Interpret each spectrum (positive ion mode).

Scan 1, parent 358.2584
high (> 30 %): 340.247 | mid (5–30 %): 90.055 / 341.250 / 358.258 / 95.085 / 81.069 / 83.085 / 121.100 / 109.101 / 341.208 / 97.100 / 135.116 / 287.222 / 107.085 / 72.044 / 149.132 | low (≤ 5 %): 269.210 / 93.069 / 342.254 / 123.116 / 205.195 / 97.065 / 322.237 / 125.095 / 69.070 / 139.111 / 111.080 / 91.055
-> Main product ions: 340.247 C19H34NO4+, 121.100 C9H13+, 95.085 C7H11+, 90.055 C3H8NO2+, 83.085 C6H11+, 81.069 C6H9+. Likely formula C19H35NO5 ([M+H]+, ion C19H36NO5+). Retention 582 s.
Structure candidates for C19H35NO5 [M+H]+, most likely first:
O=C(O)CCCCCCCCCCCCCCC(=O)NCCC(=O)O (in silico): 17%
something else: 83%

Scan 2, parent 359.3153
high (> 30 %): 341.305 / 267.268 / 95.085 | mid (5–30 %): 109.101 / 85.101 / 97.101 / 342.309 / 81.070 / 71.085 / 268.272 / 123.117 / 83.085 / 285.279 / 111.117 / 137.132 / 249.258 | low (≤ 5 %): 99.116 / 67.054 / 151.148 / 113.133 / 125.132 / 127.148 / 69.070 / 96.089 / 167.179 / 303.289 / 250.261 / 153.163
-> [M+H]+ of C21H42O4. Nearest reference: MG 18:0; the fit is partial. Belongs to monoacylglycerol. Retention 970 s.

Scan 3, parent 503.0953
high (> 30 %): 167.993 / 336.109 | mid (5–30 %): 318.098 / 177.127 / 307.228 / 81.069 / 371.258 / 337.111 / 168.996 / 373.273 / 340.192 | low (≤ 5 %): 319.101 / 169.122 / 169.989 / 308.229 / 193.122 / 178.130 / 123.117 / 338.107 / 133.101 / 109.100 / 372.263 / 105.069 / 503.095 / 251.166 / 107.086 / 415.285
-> Not annotated. Retention 912 s.

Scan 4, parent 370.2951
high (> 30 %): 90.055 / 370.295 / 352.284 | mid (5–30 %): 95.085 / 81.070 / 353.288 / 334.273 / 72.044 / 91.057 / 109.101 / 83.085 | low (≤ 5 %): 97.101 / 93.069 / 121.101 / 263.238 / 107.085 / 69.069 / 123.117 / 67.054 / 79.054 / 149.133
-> Fragments: 352.284 C21H38NO3+, 95.085 C7H11+, 90.055 C3H8NO2+, 81.070 C6H9+. Composition C21H40NO4+; not identified further. Retention 635 s.

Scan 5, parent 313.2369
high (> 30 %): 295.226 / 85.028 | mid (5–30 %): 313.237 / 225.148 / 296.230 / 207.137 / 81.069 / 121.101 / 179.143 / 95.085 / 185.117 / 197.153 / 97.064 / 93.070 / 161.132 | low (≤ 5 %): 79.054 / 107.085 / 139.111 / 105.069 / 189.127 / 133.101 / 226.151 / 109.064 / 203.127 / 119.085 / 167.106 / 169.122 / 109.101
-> Main product ions: 295.226 C18H31O3+, 225.148 C13H21O3+, 85.028 C4H5O2+. Likely formula C18H32O4 ([M+H]+, ion C18H33O4+). Retention 703 s.

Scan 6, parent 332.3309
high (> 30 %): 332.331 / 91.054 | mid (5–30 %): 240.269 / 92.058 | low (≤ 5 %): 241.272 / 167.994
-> Assigned ions: 240.269 C16H34N+, 91.054 C7H7+. [M]+ of C23H42N: Benzyl-dimethyl-tetradecylammonium, CCCCCCCCCCCCCC[N+](C)(C)Cc1ccccc1, or an isomer much like it. Likely class: Benzene and substituted derivatives. Retention 805 s.
Structure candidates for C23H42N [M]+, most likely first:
Benzyl-dimethyl-tetradecylammonium, CCCCCCCCCCCCCC[N+](C)(C)Cc1ccccc1: 94%
something else: 6%

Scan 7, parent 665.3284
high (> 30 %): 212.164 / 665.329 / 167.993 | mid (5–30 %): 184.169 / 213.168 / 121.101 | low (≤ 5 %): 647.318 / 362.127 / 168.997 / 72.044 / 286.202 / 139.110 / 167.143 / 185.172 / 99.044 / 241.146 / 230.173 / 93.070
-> Unknown. Retention 832 s.

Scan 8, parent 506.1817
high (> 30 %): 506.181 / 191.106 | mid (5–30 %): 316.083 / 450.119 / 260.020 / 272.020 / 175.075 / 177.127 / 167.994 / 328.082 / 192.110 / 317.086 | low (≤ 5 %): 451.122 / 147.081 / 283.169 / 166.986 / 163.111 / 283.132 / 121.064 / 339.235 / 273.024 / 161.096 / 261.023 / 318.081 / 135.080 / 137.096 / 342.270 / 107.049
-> Unknown. Retention 877 s.

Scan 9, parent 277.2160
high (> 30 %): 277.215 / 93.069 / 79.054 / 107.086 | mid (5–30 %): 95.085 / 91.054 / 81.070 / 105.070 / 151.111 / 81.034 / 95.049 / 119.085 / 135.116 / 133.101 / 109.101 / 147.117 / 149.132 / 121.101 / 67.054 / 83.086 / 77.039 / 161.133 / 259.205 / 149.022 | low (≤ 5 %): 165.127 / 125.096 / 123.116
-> Peaks explained: 93.069 C7H9+, 79.054 C6H7+. Composition C18H29O2+; not identified further. Retention 735 s.

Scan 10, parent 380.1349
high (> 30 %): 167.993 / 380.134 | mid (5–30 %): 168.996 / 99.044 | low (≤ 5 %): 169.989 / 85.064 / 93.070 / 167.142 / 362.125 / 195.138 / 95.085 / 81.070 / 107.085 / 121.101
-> Unassigned. Retention 714 s.

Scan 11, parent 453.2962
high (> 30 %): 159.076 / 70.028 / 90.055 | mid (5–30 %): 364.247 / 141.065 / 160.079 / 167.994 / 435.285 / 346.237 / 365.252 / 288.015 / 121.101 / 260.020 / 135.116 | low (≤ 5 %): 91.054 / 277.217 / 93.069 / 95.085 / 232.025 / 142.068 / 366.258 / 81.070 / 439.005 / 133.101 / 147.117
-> Fragment formulas: 159.076 C6H11N2O3+, 90.055 C3H8NO2+, 70.028 C3H4NO+. Composition C24H41N2O6+; not identified further. Likely class: Carboxylic acids and derivatives. Retention 673 s.

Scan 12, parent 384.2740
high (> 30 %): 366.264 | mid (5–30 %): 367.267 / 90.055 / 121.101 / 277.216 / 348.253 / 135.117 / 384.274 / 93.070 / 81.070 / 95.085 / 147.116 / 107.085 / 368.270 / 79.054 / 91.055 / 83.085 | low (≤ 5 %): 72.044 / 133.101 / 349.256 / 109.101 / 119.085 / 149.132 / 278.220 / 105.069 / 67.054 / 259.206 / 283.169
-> Fragment formulas: 366.264 C21H36NO4+, 121.101 C9H13+, 90.055 C3H8NO2+. Likely formula C21H37NO5 ([M+H]+, ion C21H38NO5+). Retention 621 s.

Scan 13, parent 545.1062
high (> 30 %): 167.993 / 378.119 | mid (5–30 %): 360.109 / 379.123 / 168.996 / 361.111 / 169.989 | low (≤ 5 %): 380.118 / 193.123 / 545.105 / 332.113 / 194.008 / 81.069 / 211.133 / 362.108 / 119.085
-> Unassigned. Retention 857 s.

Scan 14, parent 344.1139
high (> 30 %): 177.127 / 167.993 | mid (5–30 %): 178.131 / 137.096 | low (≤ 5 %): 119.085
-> No confident match or formula. Retention 937 s.

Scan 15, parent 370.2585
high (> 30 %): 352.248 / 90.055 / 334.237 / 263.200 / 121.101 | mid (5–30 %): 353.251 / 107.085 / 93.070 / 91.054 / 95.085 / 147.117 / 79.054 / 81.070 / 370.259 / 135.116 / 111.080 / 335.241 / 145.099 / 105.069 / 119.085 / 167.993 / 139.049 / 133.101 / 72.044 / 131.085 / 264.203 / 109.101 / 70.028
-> Fragment formulas: 352.248 C20H34NO4+, 334.237 C20H32NO3+, 263.200 C17H27O2+, 90.055 C3H8NO2+. Composition C20H36NO5+; not identified further. Retention 587 s.

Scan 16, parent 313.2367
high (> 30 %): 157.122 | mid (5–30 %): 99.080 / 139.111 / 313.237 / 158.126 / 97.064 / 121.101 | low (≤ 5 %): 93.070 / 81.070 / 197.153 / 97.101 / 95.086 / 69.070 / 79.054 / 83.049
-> Peaks explained: 157.122 C9H17O2+, 99.080 C6H11O+. Composition C18H33O4+; not identified further. Retention 636 s.

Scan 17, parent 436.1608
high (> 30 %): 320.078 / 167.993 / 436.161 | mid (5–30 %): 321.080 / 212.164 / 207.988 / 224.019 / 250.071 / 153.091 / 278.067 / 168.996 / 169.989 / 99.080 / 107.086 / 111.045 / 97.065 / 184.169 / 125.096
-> Not annotated. Retention 958 s.

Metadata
Species: Burkholderia cenocepacia
Instrument: impact II
Medium: M9 minimal medium
Method: positive mode, impact II
Strain: J2315
Extract: C18 SPE
Project: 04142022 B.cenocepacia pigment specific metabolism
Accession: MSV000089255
